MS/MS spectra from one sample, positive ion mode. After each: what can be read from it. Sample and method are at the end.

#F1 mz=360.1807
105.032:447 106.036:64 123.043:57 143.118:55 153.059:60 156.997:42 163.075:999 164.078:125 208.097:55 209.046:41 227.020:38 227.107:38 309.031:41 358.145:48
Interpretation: Ion formula C20H26NO5+; adduct and structure open. (p = 0.97). RT 2.2 min.
Assigned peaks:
- 208.097 = C11H14NO3+
- 163.075 = C10H11O2+
- 123.043 = C7H7O2+
- 105.032 = C7H5O+

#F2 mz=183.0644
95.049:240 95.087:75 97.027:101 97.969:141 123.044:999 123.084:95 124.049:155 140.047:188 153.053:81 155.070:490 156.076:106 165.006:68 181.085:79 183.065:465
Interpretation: Ion formula C9H11O4+; adduct and structure open. (p = 0.99). RT 2.5 min.
Ranked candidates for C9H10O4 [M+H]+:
- Syringaldehyde, COc1cc(C=O)cc(OC)c1O (0.26)
- 2-hydroxy-4,6-dimethoxybenzaldehyde, COc1cc(O)c(C=O)c(OC)c1 (0.04)
- none of these (0.70)
Assigned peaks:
- 183.065 = C9H11O4+ (precursor)
- 155.070 = C8H11O3+ loss of CO
- 153.053 = C8H9O3+ loss of CH2O
- 123.044 = C7H7O2+ loss of C2H4O2
- 97.027 = C5H5O2+ loss of C4H6O2
- 95.049 = C6H7O+ loss of C3H4O3

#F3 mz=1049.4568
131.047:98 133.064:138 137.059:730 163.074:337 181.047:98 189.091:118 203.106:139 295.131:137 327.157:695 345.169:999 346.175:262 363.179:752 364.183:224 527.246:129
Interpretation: Ion formula C52H73O22+; adduct and structure open. (p = 0.97). RT 2.9 min.
Ranked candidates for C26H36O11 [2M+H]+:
- Secoisolariciresinol monoglucoside, COc1cc(CC(CO)C(COC2OC(CO)C(O)C(O)C2O)Cc2ccc(O)c(OC)c2)ccc1O (0.30)
- COc1cc(CC(CO)C(CO)Cc2ccc(OC3OC(CO)C(O)C(O)C3O)c(OC)c2)ccc1O (0.05)
- none of these (0.65)
Assigned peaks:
- 363.179 = C20H27O6+
- 345.169 = C20H25O5+
- 327.157 = C20H23O4+
- 295.131 = C19H19O3+
- 203.106 = C13H15O2+
- 189.091 = C12H13O2+
- 181.047 = C9H9O4+
- 163.074 = C10H11O2+
- 137.059 = C8H9O2+
- 133.064 = C9H9O+
- 131.047 = C9H7O+

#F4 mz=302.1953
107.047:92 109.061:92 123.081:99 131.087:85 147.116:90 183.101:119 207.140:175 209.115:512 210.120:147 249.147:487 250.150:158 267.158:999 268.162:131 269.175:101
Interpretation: Likely formula C15H24O5 ([M+NH4]+, ion C15H28NO5+). (p = 0.91). RT 3.1 min.
Assigned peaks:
- 267.158 = C15H23O4+ loss of H2O + NH3
- 249.147 = C15H21O3+ loss of 2 H2O + NH3
- 209.115 = C12H17O3+ loss of C3H11NO2
- 183.101 = C10H15O3+
- 147.116 = C11H15+
- 123.081 = C8H11O+
- 107.047 = C7H7O+

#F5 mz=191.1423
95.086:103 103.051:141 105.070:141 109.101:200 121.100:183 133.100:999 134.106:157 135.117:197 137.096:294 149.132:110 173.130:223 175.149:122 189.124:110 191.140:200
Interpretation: Ion formula C13H19O+; adduct and structure open. (p = 1.00). RT 3.5 min.
Assigned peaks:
- 191.140 = C13H19O+ (precursor)
- 173.130 = C13H17+ loss of H2O
- 149.132 = C11H17+ loss of C2H2O
- 137.096 = C9H13O+ loss of C4H6
- 135.117 = C10H15+ loss of C3H4O
- 133.100 = C10H13+ loss of C3H6O
- 121.100 = C9H13+ loss of C4H6O
- 109.101 = C8H13+ loss of C5H6O
- 105.070 = C8H9+ loss of C5H10O
- 95.086 = C7H11+ loss of C6H8O

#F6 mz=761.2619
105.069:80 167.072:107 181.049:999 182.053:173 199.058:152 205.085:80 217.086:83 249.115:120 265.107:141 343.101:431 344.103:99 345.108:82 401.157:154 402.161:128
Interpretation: Likely formula C37H44O17 ([M+H]+, ion C37H45O17+). (p = 0.92). RT 3.5 min.
Ranked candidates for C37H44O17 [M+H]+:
- COc1cc(C(=O)OCC2OC(Oc3c(OC)cc(C4OCC5C(c6cc(OC)c(O)c(OC)c6)OCC45)cc3OC)C(O)C(O)C2O)cc(OC)c1O (in silico) (0.21)
- none of these (0.79)
Assigned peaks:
- 401.157 = C22H25O7+
- 343.101 = C15H19O9+
- 265.107 = C14H17O5+
- 217.086 = C13H13O3+
- 205.085 = C12H13O3+
- 199.058 = C9H11O5+
- 181.049 = C9H9O4+
- 105.069 = C8H9+

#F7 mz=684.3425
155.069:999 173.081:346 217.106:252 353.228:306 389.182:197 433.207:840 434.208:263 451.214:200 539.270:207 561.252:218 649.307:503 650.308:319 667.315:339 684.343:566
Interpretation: Likely formula C30H50O16 ([M+NH4]+, ion C30H54NO16+). (p = 0.96). RT 4.1 min.
Ranked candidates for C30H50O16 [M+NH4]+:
- O=C(O)CCCCC(=O)OCCOCCOC(=O)CCCCC(=O)OCCOCCOC(=O)CCCCC(=O)OCCOCCO (in silico) (0.16)
- none of these (0.84)
Assigned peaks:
- 684.343 = C30H54NO16+ (precursor)
- 667.315 = C30H51O16+ loss of NH3
- 649.307 = C30H49O15+ loss of H2O + NH3
- 539.270 = C24H43O13+
- 451.214 = C20H35O11+
- 433.207 = C20H33O10+
- 389.182 = C18H29O9+
- 217.106 = C10H17O5+
- 173.081 = C8H13O4+
- 155.069 = C8H11O3+

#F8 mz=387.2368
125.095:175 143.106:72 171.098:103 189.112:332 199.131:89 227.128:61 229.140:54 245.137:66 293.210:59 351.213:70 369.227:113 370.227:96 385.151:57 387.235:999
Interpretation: Ion formula C20H35O7+; adduct and structure open. This ion alone may not settle the call. (p = 0.97). RT 4.1 min.
Assigned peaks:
- 387.235 = C20H35O7+ (precursor)
- 369.227 = C20H33O6+ loss of H2O
- 351.213 = C20H31O5+ loss of 2 H2O
- 293.210 = C18H29O3+ loss of C2H6O4
- 245.137 = C12H21O5+
- 229.140 = C12H21O4+
- 227.128 = C12H19O4+
- 199.131 = C11H19O3+
- 189.112 = C9H17O4+
- 143.106 = C8H15O2+
- 125.095 = C8H13O+

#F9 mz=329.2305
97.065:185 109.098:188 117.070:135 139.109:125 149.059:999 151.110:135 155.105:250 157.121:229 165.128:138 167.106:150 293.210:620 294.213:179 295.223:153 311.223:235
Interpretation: Ion formula C18H33O5+; adduct and structure open. (p = 0.98). RT 4.4 min.
Assigned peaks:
- 311.223 = C18H31O4+ loss of H2O
- 293.210 = C18H29O3+ loss of 2 H2O
- 167.106 = C10H15O2+
- 165.128 = C11H17O+
- 157.121 = C9H17O2+
- 155.105 = C9H15O2+
- 151.110 = C10H15O+
- 149.059 = C9H9O2+
- 139.109 = C9H15O+
- 117.070 = C9H9+
- 97.065 = C6H9O+

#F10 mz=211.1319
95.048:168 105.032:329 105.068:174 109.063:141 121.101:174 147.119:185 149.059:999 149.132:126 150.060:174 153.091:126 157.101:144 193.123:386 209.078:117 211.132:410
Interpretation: Ion formula C12H19O3+; adduct and structure open. (p = 0.93). RT 4.4 min.
Assigned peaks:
- 211.132 = C12H19O3+ (precursor)
- 193.123 = C12H17O2+ loss of H2O
- 157.101 = C12H13+ loss of 3 H2O
- 153.091 = C9H13O2+ loss of C3H6O
- 149.132 = C11H17+ loss of CH2O3
- 149.059 = C9H9O2+ loss of C3H10O
- 121.101 = C9H13+ loss of C3H6O3
- 109.063 = C7H9O+
- 105.068 = C8H9+
- 105.032 = C7H5O+
- 95.048 = C6H7O+

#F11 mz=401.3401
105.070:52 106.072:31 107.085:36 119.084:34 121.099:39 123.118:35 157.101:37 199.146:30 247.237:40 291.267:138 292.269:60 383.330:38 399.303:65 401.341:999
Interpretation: Ion formula C27H45O2+; adduct and structure open. (p = 0.94). RT 8.2 min.
Ranked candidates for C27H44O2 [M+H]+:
- alfacalcidol, C=C1C(=CC=C2CCCC3(C)C2CCC3C(C)CCCC(C)C)CC(O)CC1O (0.47)
- cholesta-5,7-dien-3beta,25-diol, CC(CCCC(C)(C)O)C1CCC2C3=CC=C4CC(O)CCC4(C)C3CCC21C (0.05)
- Cholesta-5,7-diene-1,3-diol, CC(C)CCCC(C)C1CCC2C3=CC=C4CC(O)CC(O)C4(C)C3CCC21C (0.04)
- none of these (0.44)
Assigned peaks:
- 401.341 = C27H45O2+ (precursor)
- 383.330 = C27H43O+ loss of H2O
- 291.267 = C20H35O+
- 199.146 = C15H19+
- 157.101 = C12H13+
- 123.118 = C9H15+
- 121.099 = C9H13+
- 119.084 = C9H11+
- 107.085 = C8H11+
- 105.070 = C8H9+

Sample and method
Source: Homo sapiens
Mass spectrometer: maXis
Material: skin swab
Study: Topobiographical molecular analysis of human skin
